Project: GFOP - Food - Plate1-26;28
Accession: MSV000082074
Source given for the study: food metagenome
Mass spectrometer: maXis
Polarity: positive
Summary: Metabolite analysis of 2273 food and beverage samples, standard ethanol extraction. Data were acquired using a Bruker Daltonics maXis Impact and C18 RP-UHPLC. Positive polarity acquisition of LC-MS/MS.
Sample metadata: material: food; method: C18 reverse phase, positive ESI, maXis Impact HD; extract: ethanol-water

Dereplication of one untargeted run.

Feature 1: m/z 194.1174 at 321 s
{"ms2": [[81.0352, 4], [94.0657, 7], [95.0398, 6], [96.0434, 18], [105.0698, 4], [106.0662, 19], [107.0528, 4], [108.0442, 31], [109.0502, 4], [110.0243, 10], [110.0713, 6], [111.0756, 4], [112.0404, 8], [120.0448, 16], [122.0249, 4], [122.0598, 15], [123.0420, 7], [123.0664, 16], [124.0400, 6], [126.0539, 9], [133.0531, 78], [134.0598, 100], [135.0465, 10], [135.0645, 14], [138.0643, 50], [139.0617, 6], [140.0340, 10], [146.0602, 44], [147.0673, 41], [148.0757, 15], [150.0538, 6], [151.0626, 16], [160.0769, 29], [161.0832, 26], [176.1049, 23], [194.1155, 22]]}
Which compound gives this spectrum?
Likely formula C11H15NO2 ([M+H]+, ion C11H16NO2+). (p = 0.99).
Peak formulas, by exact mass: 161.0832: C10H11NO+•; 160.0769: C10H10NO+; 151.0626: C8H9NO2+•; 148.0757: C9H10NO+; 147.0673: C9H9NO+•; 146.0602: C9H8NO+; 134.0598: C8H8NO+; 133.0531: C8H7NO+•; 124.0400: C6H6NO2+; 122.0598: C7H8NO+; 120.0448: C7H6NO+; 112.0404: C5H6NO2+; 110.0243: C5H4NO2+; 108.0442: C6H6NO+; 106.0662: C7H8N+; 105.0698: C8H9+; 94.0657: C6H8N+

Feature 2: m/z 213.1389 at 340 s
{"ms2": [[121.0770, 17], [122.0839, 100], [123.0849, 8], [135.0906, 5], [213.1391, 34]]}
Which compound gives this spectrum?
Likely formula C14H16N2 ([M+H]+, ion C14H17N2+). (p = 1.00).
Peak formulas, by exact mass: 213.1391: precursor; 122.0839: C7H10N2+•; 121.0770: C7H9N2+
Chance of each structure for C14H16N2 [M+H]+: 3,5-dimethyl-2-(2-phenylethyl)pyrazine, Cc1cnc(CCc2ccccc2)c(C)n1: 0.09; 2,5-dimethyl-3-(2-phenylethyl)pyrazine, Cc1cnc(C)c(CCc2ccccc2)n1 (in silico): 0.03; none of these: 0.88

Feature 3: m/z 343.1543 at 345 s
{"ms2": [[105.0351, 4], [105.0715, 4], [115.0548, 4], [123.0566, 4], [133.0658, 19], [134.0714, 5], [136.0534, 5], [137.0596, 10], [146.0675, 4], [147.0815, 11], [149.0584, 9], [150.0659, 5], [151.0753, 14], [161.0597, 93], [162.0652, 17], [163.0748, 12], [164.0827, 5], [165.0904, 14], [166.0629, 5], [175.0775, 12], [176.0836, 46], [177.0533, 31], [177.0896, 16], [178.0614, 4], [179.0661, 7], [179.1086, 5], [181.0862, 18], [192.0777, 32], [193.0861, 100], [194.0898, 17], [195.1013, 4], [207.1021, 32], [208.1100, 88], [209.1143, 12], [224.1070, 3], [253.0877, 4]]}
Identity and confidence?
Ion formula C20H23O5+; adduct and structure open. (p = 0.98).
Peak formulas, by exact mass: 208.1100: C12H16O3+•; 207.1021: C12H15O3+; 193.0861: C11H13O3+; 192.0777: C11H12O3+•; 181.0862: C10H13O3+; 176.0836: C11H12O2+•; 165.0904: C10H13O2+; 163.0748: C10H11O2+; 161.0597: C10H9O2+; 151.0753: C9H11O2+; 147.0815: C10H11O+; 137.0596: C8H9O2+; 133.0658: C9H9O+

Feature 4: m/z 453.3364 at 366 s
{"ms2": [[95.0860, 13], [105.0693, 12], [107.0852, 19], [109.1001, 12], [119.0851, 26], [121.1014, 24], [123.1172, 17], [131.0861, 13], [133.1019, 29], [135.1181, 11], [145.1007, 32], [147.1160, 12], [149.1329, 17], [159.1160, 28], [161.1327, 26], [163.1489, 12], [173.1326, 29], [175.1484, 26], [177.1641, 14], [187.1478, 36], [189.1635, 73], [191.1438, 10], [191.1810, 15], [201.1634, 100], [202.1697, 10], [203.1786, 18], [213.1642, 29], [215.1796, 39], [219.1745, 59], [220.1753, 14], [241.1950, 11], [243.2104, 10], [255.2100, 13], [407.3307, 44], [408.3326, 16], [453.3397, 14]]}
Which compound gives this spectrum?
Ion formula C30H45O3+; adduct and structure open. Class: Prenol lipids. (p = 1.00).
Peak formulas, by exact mass: 453.3397: precursor; 407.3307: C29H43O+; 243.2104: C18H27+; 241.1950: C18H25+; 219.1745: C15H23O+; 215.1796: C16H23+; 213.1642: C16H21+; 201.1634: C15H21+; 191.1438: C13H19O+; 189.1635: C14H21+; 187.1478: C14H19+; 177.1641: C13H21+; 175.1484: C13H19+; 173.1326: C13H17+; 163.1489: C12H19+; 161.1327: C12H17+; 149.1329: C11H17+; 145.1007: C11H13+; 133.1019: C10H13+; 131.0861: C10H11+; 123.1172: C9H15+; 121.1014: C9H13+; 119.0851: C9H11+; 107.0852: C8H11+; 105.0693: C8H9+; 95.0860: C7H11+

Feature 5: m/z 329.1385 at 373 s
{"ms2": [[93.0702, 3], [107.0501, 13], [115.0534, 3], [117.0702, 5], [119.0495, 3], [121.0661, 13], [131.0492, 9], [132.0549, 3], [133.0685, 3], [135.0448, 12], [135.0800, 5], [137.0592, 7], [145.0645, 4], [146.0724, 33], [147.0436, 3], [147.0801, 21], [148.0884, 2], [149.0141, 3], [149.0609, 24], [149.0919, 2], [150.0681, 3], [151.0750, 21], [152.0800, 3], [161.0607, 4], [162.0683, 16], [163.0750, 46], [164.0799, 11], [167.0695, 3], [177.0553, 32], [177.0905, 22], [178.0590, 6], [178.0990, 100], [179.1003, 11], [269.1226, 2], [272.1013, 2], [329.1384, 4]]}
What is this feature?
Ion formula C19H21O5+; adduct and structure open. (p = 0.99).
Peak formulas, by exact mass: 329.1384: precursor; 178.0990: C11H14O2+•; 177.0905: C11H13O2+; 177.0553: C10H9O3+; 163.0750: C10H11O2+; 162.0683: C10H10O2+•; 161.0607: C10H9O2+; 151.0750: C9H11O2+; 149.0609: C9H9O2+; 147.0801: C10H11O+; 146.0724: C10H10O+•; 145.0645: C10H9O+; 137.0592: C8H9O2+; 135.0800: C9H11O+; 135.0448: C8H7O2+; 131.0492: C9H7O+; 117.0702: C9H9+; 107.0501: C7H7O+
Chance of each structure: Kadsurenin M, COc1ccc(C2Oc3c(OC)cc(C=O)cc3C2C)cc1OC as [M+H]+: 0.05; COc1ccc(C2Oc3cc(C(C)=O)ccc3OC2C)cc1OC as [M+H]+ (in silico): 0.04; COc1ccc(C(O)C(C)Oc2ccc(C=O)cc2OC)cc1OC as [M+H-H2O]+ (in silico): 0.03; none of these: 0.88

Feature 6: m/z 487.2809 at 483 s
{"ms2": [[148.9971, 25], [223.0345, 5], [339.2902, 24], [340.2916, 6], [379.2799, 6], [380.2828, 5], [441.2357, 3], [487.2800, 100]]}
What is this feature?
Likely formula C23H45O7P ([M+Na]+, ion C23H45NaO7P+). (p = 0.95).
Peak formulas, by exact mass: 487.2800: precursor; 339.2902: C21H39O3+; 223.0345: C5H13NaO6P+; 148.9971: C2H7NaO4P+
Chance of each structure for C23H45O7P [M+Na]+: CCCCCCCCC=CCCCCCCCC(=O)OCC(O)COP(=O)(O)OCC: 0.45; CCCCCCCCC=CCCCCCCCC(=O)OCC(O)COP(=O)(OC)OC: 0.25; none of these: 0.30

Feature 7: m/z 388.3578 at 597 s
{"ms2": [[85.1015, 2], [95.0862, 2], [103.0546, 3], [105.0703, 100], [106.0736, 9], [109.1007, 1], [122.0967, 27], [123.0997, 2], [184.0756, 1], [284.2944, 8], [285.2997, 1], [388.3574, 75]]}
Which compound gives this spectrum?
Level 2: C26H45NO | [M+H]+ | CCCCCCCCCCCCCCCCCC(=O)NCCc1ccccc1 Chain, branch and double-bond positions are not determined.
Peak formulas, by exact mass: 388.3574: precursor; 284.2944: C18H38NO+; 122.0967: C8H12N+; 109.1007: C8H13+; 105.0703: C8H9+; 95.0862: C7H11+; 85.1015: C6H13+

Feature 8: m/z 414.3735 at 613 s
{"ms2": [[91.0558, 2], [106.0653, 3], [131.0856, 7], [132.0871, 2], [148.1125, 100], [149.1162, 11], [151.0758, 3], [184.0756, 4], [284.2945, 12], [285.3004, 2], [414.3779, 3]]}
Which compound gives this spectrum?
Ion formula C28H48NO+; adduct and structure open. (p = 0.99).
Peak formulas, by exact mass: 414.3779: precursor; 284.2945: C18H38NO+; 148.1125: C10H14N+; 131.0856: C10H11+
